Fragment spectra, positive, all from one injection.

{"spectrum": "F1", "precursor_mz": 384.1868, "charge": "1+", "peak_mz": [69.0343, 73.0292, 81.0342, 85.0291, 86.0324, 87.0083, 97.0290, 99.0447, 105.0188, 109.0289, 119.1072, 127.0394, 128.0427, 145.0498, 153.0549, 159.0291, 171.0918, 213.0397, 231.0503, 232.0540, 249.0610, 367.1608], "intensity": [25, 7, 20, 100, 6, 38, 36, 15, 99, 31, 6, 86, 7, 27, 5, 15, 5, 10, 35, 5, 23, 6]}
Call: C15H30NO10+; most likely C15H26O10 as [M+NH4]+. No structure assigned. Class: Organooxygen compounds. Eluted at 9.4 min.
Fragment ions: m/z 367.1608 C15H27O10+ loss of NH3 | m/z 159.0291 C6H7O5+ | m/z 153.0549 C8H9O3+ | m/z 145.0498 C6H9O4+ | m/z 127.0394 C6H7O3+ | m/z 119.1072 C6H15O2+ | m/z 109.0289 C6H5O2+ | m/z 105.0188 C3H5O4+ | m/z 99.0447 C5H7O2+ | m/z 97.0290 C5H5O2+ | m/z 87.0083 C3H3O3+ | m/z 85.0291 C4H5O2+ | m/z 81.0342 C5H5O+ | m/z 73.0292 C3H5O2+ | m/z 69.0343 C4H5O+
Ranked candidates for C15H26O10 [M+NH4]+: CCCCOCCOC1OC(COC(=O)CC(=O)O)C(O)C(O)C1O (in silico): 0.19 | not listed: 0.81

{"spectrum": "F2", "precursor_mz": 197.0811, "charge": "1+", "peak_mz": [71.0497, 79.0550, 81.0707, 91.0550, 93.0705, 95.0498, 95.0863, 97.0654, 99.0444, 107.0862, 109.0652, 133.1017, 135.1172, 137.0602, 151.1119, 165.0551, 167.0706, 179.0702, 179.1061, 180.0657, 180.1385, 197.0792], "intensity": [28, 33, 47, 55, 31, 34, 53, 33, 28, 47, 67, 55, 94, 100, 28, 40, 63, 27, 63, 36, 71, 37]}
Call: The ion is C10H13O4+. Eluted at 9.4 min.
Fragment ions: m/z 179.0702 C10H11O3+ loss of H2O | m/z 167.0706 C9H11O3+ loss of CH2O | m/z 165.0551 C9H9O3+ loss of CH4O | m/z 137.0602 C8H9O2+ loss of C2H4O2 | m/z 109.0652 C7H9O+ loss of C3H4O3 | m/z 107.0862 C8H11+ loss of C2H2O4 | m/z 99.0444 C5H7O2+ loss of C5H6O2 | m/z 97.0654 C6H9O+ | m/z 95.0863 C7H11+ | m/z 95.0498 C6H7O+ | m/z 93.0705 C7H9+ | m/z 91.0550 C7H7+ | m/z 81.0707 C6H9+ | m/z 79.0550 C6H7+ | m/z 71.0497 C4H7O+

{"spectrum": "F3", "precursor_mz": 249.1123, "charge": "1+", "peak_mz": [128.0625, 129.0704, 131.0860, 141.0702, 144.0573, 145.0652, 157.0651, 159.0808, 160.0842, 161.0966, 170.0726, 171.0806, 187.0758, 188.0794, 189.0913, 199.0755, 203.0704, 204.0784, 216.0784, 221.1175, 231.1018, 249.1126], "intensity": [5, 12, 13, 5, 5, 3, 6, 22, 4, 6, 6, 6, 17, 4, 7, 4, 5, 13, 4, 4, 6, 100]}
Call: The ion is C14H17O4+. Eluted at 9.4 min.
Fragment ions: m/z 249.1126 C14H17O4+ precursor | m/z 231.1018 C14H15O3+ loss of H2O | m/z 221.1175 C13H17O3+ loss of CO | m/z 216.0784 C13H12O3+• | m/z 204.0784 C12H12O3+• | m/z 203.0704 C12H11O3+ loss of C2H6O | m/z 199.0755 C13H11O2+ loss of CH6O2 | m/z 189.0913 C12H13O2+ loss of C2H4O2 | m/z 187.0758 C12H11O2+ loss of C2H6O2 | m/z 171.0806 C12H11O+ loss of C2H6O3 | m/z 170.0726 C12H10O+• | m/z 161.0966 C11H13O+ loss of C3H4O3 | m/z 159.0808 C11H11O+ loss of C3H6O3 | m/z 157.0651 C11H9O+ loss of C3H8O3 | m/z 145.0652 C10H9O+ | m/z 144.0573 C10H8O+• | m/z 141.0702 C11H9+ | m/z 131.0860 C10H11+ | m/z 129.0704 C10H9+ | m/z 128.0625 C10H8+•

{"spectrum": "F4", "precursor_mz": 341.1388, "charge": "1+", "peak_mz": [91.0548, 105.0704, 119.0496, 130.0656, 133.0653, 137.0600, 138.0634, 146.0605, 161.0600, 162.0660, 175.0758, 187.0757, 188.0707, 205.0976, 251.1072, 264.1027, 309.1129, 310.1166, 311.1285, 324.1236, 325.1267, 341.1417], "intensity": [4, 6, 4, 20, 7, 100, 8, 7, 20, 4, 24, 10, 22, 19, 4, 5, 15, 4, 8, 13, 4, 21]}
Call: The ion is C20H21O5+. Eluted at 9.4 min.
Fragment ions: m/z 341.1417 C20H21O5+ precursor | m/z 311.1285 C19H19O4+ loss of CH2O | m/z 309.1129 C19H17O4+ loss of CH4O | m/z 251.1072 C17H15O2+ loss of C3H6O3 | m/z 187.0757 C12H11O2+ | m/z 175.0758 C11H11O2+ | m/z 161.0600 C10H9O2+ | m/z 137.0600 C8H9O2+ | m/z 133.0653 C9H9O+ | m/z 105.0704 C8H9+

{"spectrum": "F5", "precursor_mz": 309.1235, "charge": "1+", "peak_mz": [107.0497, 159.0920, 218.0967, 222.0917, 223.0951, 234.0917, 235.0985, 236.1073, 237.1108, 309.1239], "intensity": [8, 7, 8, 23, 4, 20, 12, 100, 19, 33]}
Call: C18H16N2O3, seen as [M+H]+. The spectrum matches 1-(4-hydroxyphenyl)-2,3,4,9-tetrahydro-1H-beta-carboline-3-carboxylic acid, c1cc(O)ccc1C1NC(C(=O)O)Cc2c1[nH]c1ccccc21 (MSI level 2). Belongs to Alkaloids and derivatives / Harmala alkaloids. Eluted at 9.4 min.
Fragment ions: m/z 309.1239 C18H17N2O3+ precursor | m/z 236.1073 C16H14NO+ loss of C2H3NO2 | m/z 234.0917 C16H12NO+ loss of C2H5NO2 | m/z 222.0917 C15H12NO+ loss of C3H5NO2 | m/z 218.0967 C16H12N+ loss of C2H5NO3 | m/z 159.0920 C10H11N2+ tryptophan immonium | m/z 107.0497 C7H7O+

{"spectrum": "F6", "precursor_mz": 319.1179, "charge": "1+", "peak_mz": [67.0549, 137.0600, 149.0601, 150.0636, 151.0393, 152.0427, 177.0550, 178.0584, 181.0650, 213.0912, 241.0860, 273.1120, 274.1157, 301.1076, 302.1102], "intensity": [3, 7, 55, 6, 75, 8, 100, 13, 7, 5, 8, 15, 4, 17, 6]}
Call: C17H19O6+; most likely C17H18O6 as [M+H]+. No structure assigned. Eluted at 9.4 min.
Fragment ions: m/z 301.1076 C17H17O5+ loss of H2O | m/z 241.0860 C15H13O3+ loss of C2H6O3 | m/z 213.0912 C14H13O2+ | m/z 181.0650 C13H9O+ | m/z 177.0550 C10H9O3+ | m/z 151.0393 C8H7O3+ | m/z 149.0601 C9H9O2+ | m/z 137.0600 C8H9O2+
Ranked candidates for C17H18O6 [M+H]+: COc1cc(C(=O)C(CO)c2ccc(O)c(OC)c2)ccc1O: 0.41 | Erone, COc1cc(C(=O)C(CO)Oc2ccccc2OC)ccc1O: 0.18 | COc1ccc(C(=O)C(O)Cc2ccc(O)c(OC)c2)c(O)c1: 0.07 | COc1ccc(O)c(C(=O)C(CO)c2ccc(OC)c(O)c2)c1: 0.04 | not listed: 0.30

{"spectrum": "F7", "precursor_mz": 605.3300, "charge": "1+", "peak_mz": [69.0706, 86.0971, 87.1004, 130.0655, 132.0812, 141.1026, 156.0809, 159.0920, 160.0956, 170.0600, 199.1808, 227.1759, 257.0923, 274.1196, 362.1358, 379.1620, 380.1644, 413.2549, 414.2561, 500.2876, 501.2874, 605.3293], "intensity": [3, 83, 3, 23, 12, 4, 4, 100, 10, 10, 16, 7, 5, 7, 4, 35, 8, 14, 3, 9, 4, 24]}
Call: C29H45N6O8+; most likely C29H44N6O8 as [M+H]+. No structure assigned. Class: Polypeptides. Eluted at 9.4 min.
Fragment ions: m/z 605.3293 C29H45N6O8+ precursor | m/z 500.2876 C26H38N5O5+ | m/z 413.2549 C22H37O7+ | m/z 379.1620 C17H23N4O6+ | m/z 274.1196 C14H16N3O3+ | m/z 257.0923 C14H13N2O3+ | m/z 227.1759 C12H23N2O2+ | m/z 199.1808 C11H23N2O+ | m/z 170.0600 C11H8NO+ | m/z 159.0920 C10H11N2+ | m/z 141.1026 C7H13N2O+ | m/z 132.0812 C9H10N+ | m/z 130.0655 C9H8N+ | m/z 86.0971 C5H12N+

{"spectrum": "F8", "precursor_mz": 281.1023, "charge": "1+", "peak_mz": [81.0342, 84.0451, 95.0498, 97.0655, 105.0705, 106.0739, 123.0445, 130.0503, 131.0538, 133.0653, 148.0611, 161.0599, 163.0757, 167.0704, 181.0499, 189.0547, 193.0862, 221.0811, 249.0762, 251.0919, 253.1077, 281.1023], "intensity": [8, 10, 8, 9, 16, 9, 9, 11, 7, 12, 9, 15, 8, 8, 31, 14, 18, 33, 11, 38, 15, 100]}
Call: The ion is C14H17O6+. Eluted at 9.4 min.
Fragment ions: m/z 281.1023 C14H17O6+ precursor | m/z 253.1077 C13H17O5+ loss of CO | m/z 251.0919 C13H15O5+ loss of CH2O | m/z 249.0762 C13H13O5+ loss of CH4O | m/z 221.0811 C12H13O4+ loss of C2H4O2 | m/z 193.0862 C11H13O3+ loss of C3H4O3 | m/z 189.0547 C11H9O3+ loss of C3H8O3 | m/z 181.0499 C9H9O4+ | m/z 167.0704 C9H11O3+ | m/z 163.0757 C10H11O2+ | m/z 161.0599 C10H9O2+ | m/z 133.0653 C9H9O+ | m/z 123.0445 C7H7O2+ | m/z 105.0705 C8H9+ | m/z 97.0655 C6H9O+ | m/z 95.0498 C6H7O+ | m/z 81.0342 C5H5O+
Ranked candidates for C14H16O6 [M+H]+: COC(=O)C1=C2COCC2C2=C(COC2)C1C(=O)OC: 0.06 | Zhepeiresinol, COc1cc(C2OCC3C(=O)OCC32)cc(OC)c1O: 0.05 | not listed: 0.89

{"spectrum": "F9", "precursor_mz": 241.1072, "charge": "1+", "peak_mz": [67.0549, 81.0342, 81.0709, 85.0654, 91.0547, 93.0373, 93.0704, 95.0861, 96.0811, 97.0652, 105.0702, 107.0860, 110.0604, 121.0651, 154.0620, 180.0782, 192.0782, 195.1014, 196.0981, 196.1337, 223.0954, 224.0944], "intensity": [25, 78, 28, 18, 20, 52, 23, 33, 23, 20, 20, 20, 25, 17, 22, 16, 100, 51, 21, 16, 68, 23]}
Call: The ion is C12H17O5+. Eluted at 9.5 min.
Fragment ions: m/z 192.0782 C11H12O3+• | m/z 180.0782 C10H12O3+• | m/z 121.0651 C8H9O+ | m/z 107.0860 C8H11+ | m/z 105.0702 C8H9+ | m/z 97.0652 C6H9O+ | m/z 95.0861 C7H11+ | m/z 93.0704 C7H9+ | m/z 91.0547 C7H7+ | m/z 85.0654 C5H9O+ | m/z 81.0709 C6H9+ | m/z 81.0342 C5H5O+ | m/z 67.0549 C5H7+

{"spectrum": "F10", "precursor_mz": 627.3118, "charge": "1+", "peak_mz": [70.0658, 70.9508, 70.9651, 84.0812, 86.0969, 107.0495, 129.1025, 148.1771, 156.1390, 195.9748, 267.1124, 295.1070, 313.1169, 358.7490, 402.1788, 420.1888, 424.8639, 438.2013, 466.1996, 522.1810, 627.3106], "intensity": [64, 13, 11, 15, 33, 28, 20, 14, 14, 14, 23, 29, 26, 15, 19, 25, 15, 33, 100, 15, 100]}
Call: C29H44N6NaO8+; most likely C29H44N6O8 as [M+Na]+. No structure assigned. Class: Polypeptides. This ion alone may not settle the call. Eluted at 9.5 min.
Fragment ions: m/z 627.3106 C29H44N6NaO8+ precursor | m/z 420.1888 C19H26N5O6+ | m/z 402.1788 C19H24N5O5+ | m/z 313.1169 C15H18N2NaO4+ | m/z 295.1070 C15H16N2NaO3+ | m/z 156.1390 C9H18NO+ | m/z 129.1025 C6H13N2O+ | m/z 107.0495 C7H7O+ | m/z 86.0969 C5H12N+ | m/z 84.0812 C5H10N+ | m/z 70.0658 C4H8N+

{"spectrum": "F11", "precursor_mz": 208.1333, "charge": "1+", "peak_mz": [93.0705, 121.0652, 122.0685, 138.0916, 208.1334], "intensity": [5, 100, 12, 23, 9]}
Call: The ion is C12H18NO2+. Class: Phenols. Eluted at 9.5 min.
Fragment ions: m/z 208.1334 C12H18NO2+ precursor | m/z 138.0916 C8H12NO+ loss of C4H6O | m/z 121.0652 C8H9O+ loss of C4H9NO | m/z 93.0705 C7H9+

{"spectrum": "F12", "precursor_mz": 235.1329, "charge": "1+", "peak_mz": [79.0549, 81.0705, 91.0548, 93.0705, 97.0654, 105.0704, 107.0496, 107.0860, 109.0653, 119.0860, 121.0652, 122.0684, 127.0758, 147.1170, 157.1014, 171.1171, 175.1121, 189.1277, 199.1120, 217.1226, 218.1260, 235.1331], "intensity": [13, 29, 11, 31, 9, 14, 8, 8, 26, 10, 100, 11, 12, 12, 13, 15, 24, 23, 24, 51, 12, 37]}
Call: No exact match. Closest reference: Rupestonic acid, C=C(C(=O)O)C1CCC(C)C2CC(=O)C(C)=C2C1 ([M+H]+ 249.1485), shifted by -14.0157 (-CH2). So [M+H]+ of C14H18O3. The link is tentative. Eluted at 9.5 min.
Fragment ions: m/z 235.1331 C14H19O3+ precursor | m/z 217.1226 C14H17O2+ loss of H2O | m/z 199.1120 C14H15O+ loss of 2 H2O | m/z 189.1277 C13H17O+ loss of CH2O2 | m/z 175.1121 C12H15O+ loss of C2H4O2 | m/z 171.1171 C13H15+ loss of CH2O2 + H2O | m/z 157.1014 C12H13+ loss of C2H6O3 | m/z 147.1170 C11H15+ loss of C3H4O3 | m/z 121.0652 C8H9O+ | m/z 119.0860 C9H11+ | m/z 109.0653 C7H9O+ | m/z 107.0860 C8H11+ | m/z 107.0496 C7H7O+ | m/z 105.0704 C8H9+ | m/z 97.0654 C6H9O+ | m/z 93.0705 C7H9+ | m/z 91.0548 C7H7+ | m/z 81.0705 C6H9+ | m/z 79.0549 C6H7+

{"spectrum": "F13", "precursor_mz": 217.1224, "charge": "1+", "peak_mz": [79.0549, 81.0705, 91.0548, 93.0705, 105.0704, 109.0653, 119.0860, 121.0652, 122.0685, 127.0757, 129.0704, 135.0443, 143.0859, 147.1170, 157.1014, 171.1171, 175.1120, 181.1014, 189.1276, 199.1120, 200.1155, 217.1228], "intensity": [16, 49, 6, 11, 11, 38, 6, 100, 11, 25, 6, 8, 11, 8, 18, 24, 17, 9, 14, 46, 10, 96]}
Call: The ion is C14H17O2+. Eluted at 9.5 min.
Fragment ions: m/z 217.1228 C14H17O2+ precursor | m/z 199.1120 C14H15O+ loss of H2O | m/z 189.1276 C13H17O+ loss of CO | m/z 181.1014 C14H13+ loss of 2 H2O | m/z 175.1120 C12H15O+ loss of C2H2O | m/z 171.1171 C13H15+ loss of CH2O2 | m/z 157.1014 C12H13+ loss of C2H4O2 | m/z 147.1170 C11H15+ loss of C3H2O2 | m/z 143.0859 C11H11+ loss of C3H6O2 | m/z 135.0443 C8H7O2+ loss of C6H10 | m/z 129.0704 C10H9+ loss of C4H8O2 | m/z 127.0757 C7H11O2+ loss of C7H6 | m/z 121.0652 C8H9O+ loss of C6H8O | m/z 119.0860 C9H11+ loss of C5H6O2 | m/z 109.0653 C7H9O+ | m/z 105.0704 C8H9+ | m/z 93.0705 C7H9+ | m/z 91.0548 C7H7+ | m/z 81.0705 C6H9+ | m/z 79.0549 C6H7+

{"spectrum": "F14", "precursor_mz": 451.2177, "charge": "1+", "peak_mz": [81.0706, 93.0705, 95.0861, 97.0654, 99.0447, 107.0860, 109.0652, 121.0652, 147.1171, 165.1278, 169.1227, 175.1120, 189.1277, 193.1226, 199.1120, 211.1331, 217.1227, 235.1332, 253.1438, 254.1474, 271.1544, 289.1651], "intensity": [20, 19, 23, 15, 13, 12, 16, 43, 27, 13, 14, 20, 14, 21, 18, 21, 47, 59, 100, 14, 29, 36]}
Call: C20H35O11+; most likely C20H34O11 as [M+H]+. No structure assigned. Eluted at 9.5 min.
Fragment ions: m/z 289.1651 C14H25O6+ | m/z 271.1544 C14H23O5+ | m/z 253.1438 C14H21O4+ | m/z 235.1332 C14H19O3+ | m/z 217.1227 C14H17O2+ | m/z 211.1331 C12H19O3+ | m/z 199.1120 C14H15O+ | m/z 193.1226 C12H17O2+ | m/z 189.1277 C13H17O+ | m/z 175.1120 C12H15O+ | m/z 169.1227 C10H17O2+ | m/z 165.1278 C11H17O+ | m/z 147.1171 C11H15+ | m/z 121.0652 C8H9O+ | m/z 109.0652 C7H9O+ | m/z 107.0860 C8H11+ | m/z 99.0447 C5H7O2+ | m/z 97.0654 C6H9O+ | m/z 95.0861 C7H11+ | m/z 93.0705 C7H9+ | m/z 81.0706 C6H9+
Ranked candidates for C20H34O11 [M+H]+: CC(CC=CCC(C)C(CC(=O)O)OC1OC(CO)C(O)C(O)C1O)C(O)CC(=O)O: 0.24 | not listed: 0.76

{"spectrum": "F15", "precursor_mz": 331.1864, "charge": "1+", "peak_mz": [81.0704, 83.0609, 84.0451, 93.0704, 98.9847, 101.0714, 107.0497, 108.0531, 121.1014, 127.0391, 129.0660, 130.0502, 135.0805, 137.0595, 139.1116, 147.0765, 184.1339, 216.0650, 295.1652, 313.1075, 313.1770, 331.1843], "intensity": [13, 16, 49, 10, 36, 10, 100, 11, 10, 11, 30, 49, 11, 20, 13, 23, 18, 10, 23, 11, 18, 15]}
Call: C15H27N2O6+; most likely C15H26N2O6 as [M+H]+. No structure assigned. Eluted at 9.5 min.
Fragment ions: m/z 331.1843 C15H27N2O6+ precursor | m/z 313.1770 C15H25N2O5+ loss of H2O | m/z 184.1339 C10H18NO2+ | m/z 147.0765 C5H11N2O3+ | m/z 139.1116 C9H15O+ | m/z 137.0595 C8H9O2+ | m/z 135.0805 C9H11O+ | m/z 130.0502 C5H8NO3+ | m/z 129.0660 C5H9N2O2+ | m/z 127.0391 C6H7O3+ | m/z 121.1014 C9H13+ | m/z 107.0497 C7H7O+ | m/z 101.0714 C4H9N2O+ | m/z 93.0704 C7H9+ | m/z 84.0451 C4H6NO+ | m/z 83.0609 C4H7N2+ | m/z 81.0704 C6H9+
Ranked candidates for C15H26N2O6 [M+H]+: NC(=O)CCC(NC(=O)CCCCCCCCC(=O)O)C(=O)O (in silico): 0.12 | not listed: 0.88

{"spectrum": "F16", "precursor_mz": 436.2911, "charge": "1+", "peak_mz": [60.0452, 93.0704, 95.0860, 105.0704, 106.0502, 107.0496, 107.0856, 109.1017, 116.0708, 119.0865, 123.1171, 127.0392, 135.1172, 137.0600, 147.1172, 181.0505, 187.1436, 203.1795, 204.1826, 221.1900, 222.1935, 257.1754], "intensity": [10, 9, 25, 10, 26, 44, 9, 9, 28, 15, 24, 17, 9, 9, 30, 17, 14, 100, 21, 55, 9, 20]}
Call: The ion is C21H42NO8+. Class: Prenol lipids. Eluted at 9.5 min.
Fragment ions: m/z 257.1754 C14H25O4+ | m/z 221.1900 C15H25O+ | m/z 203.1795 C15H23+ | m/z 181.0505 C9H9O4+ | m/z 147.1172 C11H15+ | m/z 137.0600 C8H9O2+ | m/z 135.1172 C10H15+ | m/z 127.0392 C6H7O3+ | m/z 123.1171 C9H15+ | m/z 119.0865 C9H11+ | m/z 109.1017 C8H13+ | m/z 107.0856 C8H11+ | m/z 107.0496 C7H7O+ | m/z 105.0704 C8H9+ | m/z 95.0860 C7H11+ | m/z 93.0704 C7H9+

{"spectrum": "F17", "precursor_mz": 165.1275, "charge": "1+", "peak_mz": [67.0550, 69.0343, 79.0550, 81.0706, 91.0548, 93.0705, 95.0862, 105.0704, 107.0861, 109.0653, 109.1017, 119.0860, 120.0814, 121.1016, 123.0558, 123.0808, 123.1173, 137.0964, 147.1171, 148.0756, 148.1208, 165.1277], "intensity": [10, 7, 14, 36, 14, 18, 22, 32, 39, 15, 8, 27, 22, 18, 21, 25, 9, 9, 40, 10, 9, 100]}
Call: Level 4: C11H17O+. Eluted at 9.5 min.
Fragment ions: m/z 165.1277 C11H17O+ precursor | m/z 147.1171 C11H15+ loss of H2O | m/z 137.0964 C9H13O+ loss of C2H4 | m/z 123.1173 C9H15+ loss of C2H2O | m/z 123.0808 C8H11O+ loss of C3H6 | m/z 121.1016 C9H13+ loss of C2H4O | m/z 119.0860 C9H11+ loss of C2H6O | m/z 109.1017 C8H13+ loss of C3H4O | m/z 109.0653 C7H9O+ loss of C4H8 | m/z 107.0861 C8H11+ loss of C3H6O | m/z 105.0704 C8H9+ loss of C3H8O | m/z 95.0862 C7H11+ loss of C4H6O | m/z 93.0705 C7H9+ loss of C4H8O | m/z 91.0548 C7H7+ loss of C4H10O | m/z 81.0706 C6H9+ loss of C5H8O | m/z 79.0550 C6H7+ loss of C5H10O | m/z 69.0343 C4H5O+ loss of C7H12 | m/z 67.0550 C5H7+ loss of C6H10O

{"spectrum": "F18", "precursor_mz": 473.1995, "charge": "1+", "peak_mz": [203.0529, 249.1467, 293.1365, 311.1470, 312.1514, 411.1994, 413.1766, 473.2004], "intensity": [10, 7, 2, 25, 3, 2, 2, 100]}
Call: C20H34NaO11+; most likely C20H34O11 as [M+Na]+. No structure assigned. Eluted at 9.5 min.
Fragment ions: m/z 473.2004 C20H34NaO11+ precursor | m/z 311.1470 C14H24NaO6+ | m/z 293.1365 C14H22NaO5+ | m/z 249.1467 C13H22NaO3+ | m/z 203.0529 C6H12NaO6+

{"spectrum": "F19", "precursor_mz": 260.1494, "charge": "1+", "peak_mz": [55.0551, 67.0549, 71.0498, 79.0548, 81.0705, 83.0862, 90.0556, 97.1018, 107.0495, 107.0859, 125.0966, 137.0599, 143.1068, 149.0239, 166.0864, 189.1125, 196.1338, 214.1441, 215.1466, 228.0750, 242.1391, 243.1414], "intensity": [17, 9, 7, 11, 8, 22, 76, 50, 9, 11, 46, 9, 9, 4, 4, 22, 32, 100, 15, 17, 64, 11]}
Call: C12H22NO5+; most likely C12H21NO5 as [M+H]+. No structure assigned. Class: Carboxylic acids and derivatives. Eluted at 9.5 min.
Fragment ions: m/z 242.1391 C12H20NO4+ loss of H2O | m/z 214.1441 C11H20NO3+ loss of CH2O2 | m/z 196.1338 C11H18NO2+ loss of CH2O2 + H2O | m/z 189.1125 C9H17O4+ loss of C3H5NO | m/z 166.0864 C9H12NO2+ loss of C3H10O3 | m/z 143.1068 C8H15O2+ | m/z 137.0599 C8H9O2+ | m/z 125.0966 C8H13O+ | m/z 107.0859 C8H11+ | m/z 107.0495 C7H7O+ | m/z 97.1018 C7H13+ | m/z 90.0556 C3H8NO2+ | m/z 83.0862 C6H11+ | m/z 81.0705 C6H9+ | m/z 79.0548 C6H7+ | m/z 71.0498 C4H7O+ | m/z 67.0549 C5H7+ | m/z 55.0551 C4H7+
Ranked candidates for C12H21NO5 [M+H]+: CC(NC(=O)CCCCCCCC(=O)O)C(=O)O (in silico): 0.20 | not listed: 0.80

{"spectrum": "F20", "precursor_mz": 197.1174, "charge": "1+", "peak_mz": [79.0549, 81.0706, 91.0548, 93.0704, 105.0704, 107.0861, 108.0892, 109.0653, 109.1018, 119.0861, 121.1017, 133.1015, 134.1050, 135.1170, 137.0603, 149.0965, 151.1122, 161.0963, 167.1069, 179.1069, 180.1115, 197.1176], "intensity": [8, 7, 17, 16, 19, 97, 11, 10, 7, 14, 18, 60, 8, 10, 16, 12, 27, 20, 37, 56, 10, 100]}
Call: C11H17O3+; most likely C11H16O3 as [M+H]+. No structure assigned. Eluted at 9.5 min.
Fragment ions: m/z 197.1176 C11H17O3+ precursor | m/z 179.1069 C11H15O2+ loss of H2O | m/z 167.1069 C10H15O2+ loss of CH2O | m/z 161.0963 C11H13O+ loss of 2 H2O | m/z 151.1122 C10H15O+ loss of CH2O2 | m/z 149.0965 C10H13O+ loss of CH4O2 | m/z 137.0603 C8H9O2+ loss of C3H8O | m/z 135.1170 C10H15+ loss of CH2O3 | m/z 133.1015 C10H13+ loss of CH2O2 + H2O | m/z 121.1017 C9H13+ loss of C2H4O3 | m/z 119.0861 C9H11+ loss of C2H6O3 | m/z 109.1018 C8H13+ loss of C3H4O3 | m/z 109.0653 C7H9O+ loss of C4H8O2 | m/z 107.0861 C8H11+ loss of C3H6O3 | m/z 105.0704 C8H9+ loss of C3H8O3 | m/z 93.0704 C7H9+ | m/z 91.0548 C7H7+ | m/z 81.0706 C6H9+ | m/z 79.0549 C6H7+

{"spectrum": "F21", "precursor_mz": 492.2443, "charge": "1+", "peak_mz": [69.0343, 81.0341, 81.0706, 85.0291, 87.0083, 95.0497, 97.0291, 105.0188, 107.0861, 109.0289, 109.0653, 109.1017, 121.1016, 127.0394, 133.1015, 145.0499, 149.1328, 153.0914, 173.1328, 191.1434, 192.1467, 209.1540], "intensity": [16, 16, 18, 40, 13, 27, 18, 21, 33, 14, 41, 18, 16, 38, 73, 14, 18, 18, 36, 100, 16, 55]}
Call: C22H38NO11+; most likely C22H34O11 as [M+NH4]+. No structure assigned. Eluted at 9.5 min.
Fragment ions: m/z 209.1540 C13H21O2+ | m/z 191.1434 C13H19O+ | m/z 173.1328 C13H17+ | m/z 153.0914 C9H13O2+ | m/z 149.1328 C11H17+ | m/z 145.0499 C6H9O4+ | m/z 133.1015 C10H13+ | m/z 127.0394 C6H7O3+ | m/z 121.1016 C9H13+ | m/z 109.1017 C8H13+ | m/z 109.0653 C7H9O+ | m/z 109.0289 C6H5O2+ | m/z 107.0861 C8H11+ | m/z 105.0188 C3H5O4+ | m/z 97.0291 C5H5O2+ | m/z 95.0497 C6H7O+ | m/z 87.0083 C3H3O3+ | m/z 85.0291 C4H5O2+ | m/z 81.0706 C6H9+ | m/z 81.0341 C5H5O+ | m/z 69.0343 C4H5O+

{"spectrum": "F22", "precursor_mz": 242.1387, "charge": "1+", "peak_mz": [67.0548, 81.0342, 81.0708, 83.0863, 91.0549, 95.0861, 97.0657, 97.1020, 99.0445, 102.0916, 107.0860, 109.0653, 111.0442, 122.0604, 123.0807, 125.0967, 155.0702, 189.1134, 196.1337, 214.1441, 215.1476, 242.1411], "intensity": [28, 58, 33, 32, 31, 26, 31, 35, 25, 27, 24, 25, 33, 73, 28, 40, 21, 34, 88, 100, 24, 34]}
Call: The ion is C12H20NO4+. Eluted at 9.5 min.
Fragment ions: m/z 242.1411 C12H20NO4+ precursor | m/z 214.1441 C11H20NO3+ loss of CO | m/z 196.1337 C11H18NO2+ loss of CH2O2 | m/z 189.1134 C9H17O4+ loss of C3H3N | m/z 155.0702 C8H11O3+ loss of C4H9NO | m/z 125.0967 C8H13O+ | m/z 123.0807 C8H11O+ | m/z 122.0604 C7H8NO+ | m/z 111.0442 C6H7O2+ | m/z 109.0653 C7H9O+ | m/z 107.0860 C8H11+ | m/z 102.0916 C5H12NO+ | m/z 99.0445 C5H7O2+ | m/z 97.1020 C7H13+ | m/z 97.0657 C6H9O+ | m/z 95.0861 C7H11+ | m/z 91.0549 C7H7+ | m/z 83.0863 C6H11+ | m/z 81.0708 C6H9+ | m/z 81.0342 C5H5O+ | m/z 67.0548 C5H7+

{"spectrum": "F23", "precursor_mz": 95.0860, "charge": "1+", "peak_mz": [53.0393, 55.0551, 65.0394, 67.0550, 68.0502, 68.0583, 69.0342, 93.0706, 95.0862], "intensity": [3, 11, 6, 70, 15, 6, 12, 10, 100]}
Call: The ion is C7H11+. Eluted at 9.5 min.
Fragment ions: m/z 95.0862 C7H11+ precursor | m/z 67.0550 C5H7+ loss of C2H4 | m/z 65.0394 C5H5+ loss of C2H6 | m/z 55.0551 C4H7+ loss of C3H4 | m/z 53.0393 C4H5+ loss of C3H6

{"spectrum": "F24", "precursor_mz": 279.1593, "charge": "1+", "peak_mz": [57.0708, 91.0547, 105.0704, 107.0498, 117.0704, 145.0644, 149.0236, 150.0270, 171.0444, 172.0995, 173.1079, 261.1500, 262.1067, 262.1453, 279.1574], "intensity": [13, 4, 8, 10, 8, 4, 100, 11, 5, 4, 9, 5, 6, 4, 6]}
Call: C16H23O4+; most likely C16H22O4 as [M+H]+. No structure assigned. Class: Benzene and substituted derivatives. Eluted at 9.6 min.
Fragment ions: m/z 279.1574 C16H23O4+ precursor | m/z 261.1500 C16H21O3+ loss of H2O | m/z 149.0236 C8H5O3+ | m/z 145.0644 C10H9O+ | m/z 117.0704 C9H9+ | m/z 107.0498 C7H7O+ | m/z 105.0704 C8H9+ | m/z 57.0708 C4H9+
Ranked candidates for C16H22O4 [M+H]+: Dibutyl phthalate, CCCCOC(=O)c1ccccc1C(=O)OCCCC: 0.25 | Octyl hydrogen phthalate, CCCCCCCCOC(=O)c1ccccc1C(=O)O: 0.10 | Butyl isobutyl phthalate, CCCCOC(=O)c1ccccc1C(=O)OCC(C)C: 0.05 | Diisobutyl phthalate, CC(C)COC(=O)c1ccccc1C(=O)OCC(C)C: 0.04 | not listed: 0.56

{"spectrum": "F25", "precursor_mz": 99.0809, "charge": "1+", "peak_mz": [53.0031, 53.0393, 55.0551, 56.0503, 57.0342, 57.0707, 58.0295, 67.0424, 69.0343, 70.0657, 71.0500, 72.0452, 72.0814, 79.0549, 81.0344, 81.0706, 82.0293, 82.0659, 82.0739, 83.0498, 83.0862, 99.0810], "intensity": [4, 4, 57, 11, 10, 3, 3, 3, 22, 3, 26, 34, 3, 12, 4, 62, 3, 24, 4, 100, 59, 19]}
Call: C6H11O+; most likely C6H10O as [M+H]+. No structure assigned. Eluted at 9.6 min.
Fragment ions: m/z 99.0810 C6H11O+ precursor | m/z 83.0498 C5H7O+ loss of CH4 | m/z 81.0706 C6H9+ loss of H2O | m/z 71.0500 C4H7O+ loss of C2H4 | m/z 69.0343 C4H5O+ loss of C2H6 | m/z 57.0342 C3H5O+ loss of C3H6 | m/z 55.0551 C4H7+ loss of C2H4O | m/z 53.0393 C4H5+ loss of C2H6O

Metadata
Organism: Cyrtopodium glutiniferum
MS platform: Q Exactive Plus
Study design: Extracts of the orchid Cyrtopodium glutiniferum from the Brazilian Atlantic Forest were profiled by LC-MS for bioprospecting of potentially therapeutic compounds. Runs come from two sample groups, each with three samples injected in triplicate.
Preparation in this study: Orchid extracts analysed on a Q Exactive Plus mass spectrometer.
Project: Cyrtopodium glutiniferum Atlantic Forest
